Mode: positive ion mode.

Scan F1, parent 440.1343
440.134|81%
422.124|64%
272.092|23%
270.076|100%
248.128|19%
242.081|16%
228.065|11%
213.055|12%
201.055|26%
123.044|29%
Main product ions: 422.124 C23H20NO7+, 270.076 C15H12NO4+, 123.044 C7H7O2+. The ion is C23H22NO8+. Energy setting: 27.5.

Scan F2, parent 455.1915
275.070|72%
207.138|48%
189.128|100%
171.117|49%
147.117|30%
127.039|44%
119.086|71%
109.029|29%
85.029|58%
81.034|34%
Assigned ions: 189.128 C13H17O+, 119.086 C9H11+. The ion is C22H31O10+. Energy setting: 27.5.

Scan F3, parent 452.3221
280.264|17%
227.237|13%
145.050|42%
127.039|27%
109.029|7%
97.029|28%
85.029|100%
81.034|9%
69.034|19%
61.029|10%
Fragment formulas: 227.237 C15H31O+, 145.050 C6H9O4+, 127.039 C6H7O3+, 97.029 C5H5O2+, 85.029 C4H5O2+, 69.034 C4H5O+. C22H46NO8+; most likely C22H42O8 as [M+NH4]+. No structure assigned. Energy setting: 27.5.
Ranked candidates for C22H42O8 [M+NH4]+: CCCCCCCCCCCCCCC(OC1OC(CO)C(O)C(O)C1O)C(=O)O (in silico), p=0.12; other, p=0.88

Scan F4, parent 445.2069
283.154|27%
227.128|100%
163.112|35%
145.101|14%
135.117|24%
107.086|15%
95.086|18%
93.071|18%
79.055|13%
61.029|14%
Assigned ions: 283.154 C15H23O5+, 227.128 C12H19O4+, 163.112 C11H15O+, 135.117 C10H15+, 95.086 C7H11+, 93.071 C7H9+. Tentative composition C21H33O10+. Energy setting: 27.5.

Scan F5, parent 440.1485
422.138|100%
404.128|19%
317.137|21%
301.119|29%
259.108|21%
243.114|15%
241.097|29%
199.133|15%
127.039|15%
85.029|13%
Peaks explained: 422.138 C19H24N3O6S+, 301.119 C16H17N2O4+, 259.108 C14H15N2O3+, 241.097 C14H13N2O2+. C19H26N3O7S+; most likely C19H25N3O7S as [M+H]+. No structure assigned. Energy setting: 27.5.

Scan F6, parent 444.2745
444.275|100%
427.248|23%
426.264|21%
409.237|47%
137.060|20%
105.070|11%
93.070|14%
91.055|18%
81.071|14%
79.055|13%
Main product ions: 427.248 C26H35O5+, 426.264 C26H36NO4+, 409.237 C26H33O4+, 137.060 C8H9O2+. Tentative composition C26H38NO5+. Energy setting: 27.5.

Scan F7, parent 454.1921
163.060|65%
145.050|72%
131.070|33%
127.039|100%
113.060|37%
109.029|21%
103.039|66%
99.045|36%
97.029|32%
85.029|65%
Peaks explained: 145.050 C6H9O4+, 127.039 C6H7O3+. C18H32NO12+; most likely C18H28O12 as [M+NH4]+. No structure assigned. Energy setting: 27.5.

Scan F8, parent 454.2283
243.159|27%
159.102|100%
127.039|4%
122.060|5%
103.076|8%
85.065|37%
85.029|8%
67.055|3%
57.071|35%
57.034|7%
Assigned ions: 159.102 C8H15O3+, 85.065 C5H9O+, 57.071 C4H9+. C19H36NO11+; most likely C19H32O11 as [M+NH4]+. No structure assigned. Energy setting: 27.5.

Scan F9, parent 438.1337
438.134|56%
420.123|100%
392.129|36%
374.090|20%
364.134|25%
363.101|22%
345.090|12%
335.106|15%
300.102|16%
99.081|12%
Main product ions: 420.123 C19H22N3O6S+, 392.129 C18H22N3O5S+, 364.134 C17H22N3O4S+. Best formula C19H23N3O7S as [M+H]+; not identified further. Energy setting: 27.5.

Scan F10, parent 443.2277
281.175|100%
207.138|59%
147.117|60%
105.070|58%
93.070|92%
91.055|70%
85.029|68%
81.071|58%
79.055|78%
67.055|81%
Peaks explained: 281.175 C16H25O4+, 93.070 C7H9+, 79.055 C6H7+, 67.055 C5H7+. The ion is C22H35O9+. Energy setting: 27.5.

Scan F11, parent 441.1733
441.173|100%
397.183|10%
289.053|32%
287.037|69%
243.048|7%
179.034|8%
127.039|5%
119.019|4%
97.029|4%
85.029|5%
Fragment formulas: 289.053 C9H14NaO9+, 287.037 C9H12NaO9+. C19H30NaO10+; most likely C19H30O10 as [M+Na]+. No structure assigned. Energy setting: 27.5.

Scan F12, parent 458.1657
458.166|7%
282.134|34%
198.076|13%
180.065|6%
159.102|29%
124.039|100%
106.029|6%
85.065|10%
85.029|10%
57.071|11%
Fragment formulas: 282.134 C14H20NO5+, 198.076 C9H12NO4+, 159.102 C8H15O3+, 124.039 C6H6NO2+, 85.065 C5H9O+, 57.071 C4H9+. The ion is C20H28NO11+. Energy setting: 27.5.

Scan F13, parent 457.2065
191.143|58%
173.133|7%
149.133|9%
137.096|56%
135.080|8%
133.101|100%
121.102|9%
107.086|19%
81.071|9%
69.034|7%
Assigned ions: 191.143 C13H19O+, 137.096 C9H13O+, 133.101 C10H13+. The ion is C22H33O10+. Class: Fatty Acyls. Energy setting: 27.5.

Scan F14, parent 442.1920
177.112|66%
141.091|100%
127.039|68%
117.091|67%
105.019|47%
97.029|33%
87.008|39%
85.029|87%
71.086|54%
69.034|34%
Peaks explained: 141.091 C8H13O2+, 85.029 C4H5O2+. C17H32NO12+; most likely C17H28O12 as [M+NH4]+. No structure assigned. Energy setting: 27.5.

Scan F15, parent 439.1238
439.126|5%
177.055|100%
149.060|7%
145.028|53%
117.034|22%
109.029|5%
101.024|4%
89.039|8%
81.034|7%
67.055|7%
Fragment formulas: 177.055 C10H9O3+, 149.060 C9H9O2+, 145.028 C9H5O2+, 117.034 C8H5O+, 89.039 C7H5+, 81.034 C5H5O+. The ion is C20H23O11+. Energy setting: 27.5.

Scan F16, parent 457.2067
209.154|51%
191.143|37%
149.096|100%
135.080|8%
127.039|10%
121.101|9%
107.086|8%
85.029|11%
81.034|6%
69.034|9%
Assigned ions: 209.154 C13H21O2+, 191.143 C13H19O+, 149.096 C10H13O+, 85.029 C4H5O2+. The ion is C22H33O10+. Energy setting: 27.5.

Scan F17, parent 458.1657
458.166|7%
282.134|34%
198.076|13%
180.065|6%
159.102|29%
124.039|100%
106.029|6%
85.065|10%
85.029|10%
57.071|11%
Peaks explained: 282.134 C14H20NO5+, 159.102 C8H15O3+, 124.039 C6H6NO2+. The ion is C20H28NO11+. Energy setting: 27.5.

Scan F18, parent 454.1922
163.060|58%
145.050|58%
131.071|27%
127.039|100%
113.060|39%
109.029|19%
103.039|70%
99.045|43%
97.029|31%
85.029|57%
Fragments: 163.060 C6H11O5+, 145.050 C6H9O4+, 127.039 C6H7O3+, 103.039 C4H7O3+. C18H32NO12+; most likely C18H28O12 as [M+NH4]+. No structure assigned. Energy setting: 27.5.

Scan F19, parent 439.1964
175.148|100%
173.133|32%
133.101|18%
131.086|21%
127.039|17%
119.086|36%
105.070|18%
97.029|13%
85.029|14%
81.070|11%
Fragment formulas: 175.148 C13H19+, 173.133 C13H17+, 119.086 C9H11+. The ion is C22H31O9+. Energy setting: 27.5.

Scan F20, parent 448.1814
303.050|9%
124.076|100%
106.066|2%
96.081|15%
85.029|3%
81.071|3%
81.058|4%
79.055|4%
Tentative composition C19H30NO11+. Energy setting: 27.5.

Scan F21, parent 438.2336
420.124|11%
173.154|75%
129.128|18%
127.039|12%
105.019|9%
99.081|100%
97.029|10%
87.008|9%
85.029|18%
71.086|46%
Assigned ions: 173.154 C10H21O2+, 99.081 C6H11O+. C19H36NO10+; most likely C19H32O10 as [M+NH4]+. No structure assigned. Energy setting: 27.5.

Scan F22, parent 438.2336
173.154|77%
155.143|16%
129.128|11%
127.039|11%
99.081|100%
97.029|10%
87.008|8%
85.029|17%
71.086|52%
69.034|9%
C19H36NO10+; most likely C19H32O10 as [M+NH4]+. No structure assigned. Energy setting: 27.5.

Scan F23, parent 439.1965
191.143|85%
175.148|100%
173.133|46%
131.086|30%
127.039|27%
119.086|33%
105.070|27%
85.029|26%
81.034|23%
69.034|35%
Main product ions: 191.143 C13H19O+, 175.148 C13H19+, 173.133 C13H17+. The ion is C22H31O9+. Energy setting: 27.5.

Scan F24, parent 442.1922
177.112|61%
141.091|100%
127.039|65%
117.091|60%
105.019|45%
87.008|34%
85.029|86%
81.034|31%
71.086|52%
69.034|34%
Fragment formulas: 177.112 C8H17O4+, 141.091 C8H13O2+, 127.039 C6H7O3+, 85.029 C4H5O2+. C17H32NO12+; most likely C17H28O12 as [M+NH4]+. No structure assigned. Energy setting: 27.5.

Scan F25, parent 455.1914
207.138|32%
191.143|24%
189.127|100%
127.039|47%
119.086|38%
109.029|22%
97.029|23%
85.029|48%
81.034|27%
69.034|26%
Main product ions: 189.127 C13H17O+, 85.029 C4H5O2+. The ion is C22H31O10+. Energy setting: 27.5.

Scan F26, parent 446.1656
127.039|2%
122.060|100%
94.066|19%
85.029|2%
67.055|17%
Main product ions: 122.060 C7H8NO+, 94.066 C6H8N+, 67.055 C5H7+. Tentative composition C19H28NO11+. Energy setting: 27.5.

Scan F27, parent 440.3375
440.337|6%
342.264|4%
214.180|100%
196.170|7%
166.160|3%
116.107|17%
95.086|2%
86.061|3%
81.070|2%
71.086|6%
Assigned ions: 214.180 C12H24NO2+, 116.107 C6H14NO+. Tentative composition C25H46NO5+. Energy setting: 27.5.

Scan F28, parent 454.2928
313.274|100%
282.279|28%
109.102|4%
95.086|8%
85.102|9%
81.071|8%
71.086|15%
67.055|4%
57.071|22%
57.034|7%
Main product ions: 313.274 C19H37O3+, 282.279 C18H36NO+. LPE 16:0, C21H44NO7P, [M+H]+; lysophosphatidylethanolamine by its class-specific fragments. Branching and the place of the chain on the backbone are not determined. Energy setting: 27.5.

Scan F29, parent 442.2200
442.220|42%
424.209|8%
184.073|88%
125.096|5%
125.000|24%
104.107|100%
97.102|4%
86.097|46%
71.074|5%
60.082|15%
Fragment formulas: 184.073 C5H15NO4P+, 125.000 C2H6O4P+, 104.107 C5H14NO+, 86.097 C5H12N+. C18H37NO9P+; most likely C18H36NO9P as [M+H]+. No structure assigned. Class: Glycerophospholipids. Energy setting: 27.5.

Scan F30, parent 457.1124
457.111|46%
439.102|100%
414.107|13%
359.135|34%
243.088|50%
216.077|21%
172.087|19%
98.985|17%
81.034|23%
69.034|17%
Peaks explained: 439.102 C17H20N4O8P+, 359.135 C17H19N4O5+, 243.088 C12H11N4O2+, 216.077 C11H10N3O2+, 172.087 C10H10N3+, 81.034 C5H5O+. Tentative: flavin mononucleotide (C17H21N4O9P, [M+H]+), Cc1cc2nc3c(=O)[nH]c(=O)nc-3n(CC(O)C(O)C(O)COP(=O)(O)O)c2cc1C, or a close isomer. Class: Flavin nucleotides. Energy setting: 27.5.

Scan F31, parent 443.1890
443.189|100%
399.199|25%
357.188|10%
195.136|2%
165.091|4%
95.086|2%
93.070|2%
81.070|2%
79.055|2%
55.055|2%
Main product ions: 399.199 C18H32NaO8+, 165.091 C10H13O2+, 93.070 C7H9+, 55.055 C4H7+. C19H32NaO10+; most likely C19H32O10 as [M+Na]+. No structure assigned. Energy setting: 27.5.

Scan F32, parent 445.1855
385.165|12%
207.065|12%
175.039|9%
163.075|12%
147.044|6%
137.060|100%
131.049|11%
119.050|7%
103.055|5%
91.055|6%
Peaks explained: 163.075 C10H11O2+, 137.060 C8H9O2+. Tentative composition C24H29O8+. Energy setting: 27.5.

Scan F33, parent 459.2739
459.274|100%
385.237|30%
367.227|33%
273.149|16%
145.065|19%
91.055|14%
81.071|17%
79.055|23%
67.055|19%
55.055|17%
Fragments: 385.237 C24H33O4+, 367.227 C24H31O3+, 79.055 C6H7+. The ion is C27H39O6+. Energy setting: 27.5.

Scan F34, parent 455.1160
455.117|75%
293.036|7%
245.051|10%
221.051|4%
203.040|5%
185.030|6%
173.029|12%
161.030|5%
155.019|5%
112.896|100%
No confident match or formula. Energy setting: 27.5.

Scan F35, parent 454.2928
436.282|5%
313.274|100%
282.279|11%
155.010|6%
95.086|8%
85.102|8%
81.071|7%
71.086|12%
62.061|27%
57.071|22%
Fragment formulas: 313.274 C19H37O3+, 62.061 C2H8NO+. lysophosphatidylethanolamine; LPE 16:0; C21H44NO7P; [M+H]+. Branching and the place of the chain on the backbone are not determined. Energy setting: 27.5.

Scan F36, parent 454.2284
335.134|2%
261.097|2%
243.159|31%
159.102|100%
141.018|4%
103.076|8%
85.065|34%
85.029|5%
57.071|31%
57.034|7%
Fragment formulas: 243.159 C13H23O4+, 159.102 C8H15O3+, 85.065 C5H9O+, 57.071 C4H9+. C19H36NO11+; most likely C19H32O11 as [M+NH4]+. No structure assigned. Energy setting: 27.5.

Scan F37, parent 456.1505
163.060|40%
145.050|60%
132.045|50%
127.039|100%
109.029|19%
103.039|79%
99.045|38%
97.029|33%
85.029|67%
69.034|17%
Fragment formulas: 127.039 C6H7O3+, 103.039 C4H7O3+, 85.029 C4H5O2+. The ion is C20H26NO11+. Energy setting: 27.5.

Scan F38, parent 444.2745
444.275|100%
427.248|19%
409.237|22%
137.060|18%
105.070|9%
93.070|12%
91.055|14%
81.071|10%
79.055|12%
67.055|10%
Fragment formulas: 427.248 C26H35O5+, 409.237 C26H33O4+, 137.060 C8H9O2+, 93.070 C7H9+, 91.055 C7H7+, 79.055 C6H7+. Tentative composition C26H38NO5+. Energy setting: 27.5.

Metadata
Organism listed for the study: Musa balbisiana
Mass spectrometer: Q Exactive
Title: Reference metabolome of Musa balbisiana, several tissues, redundant spectra removed
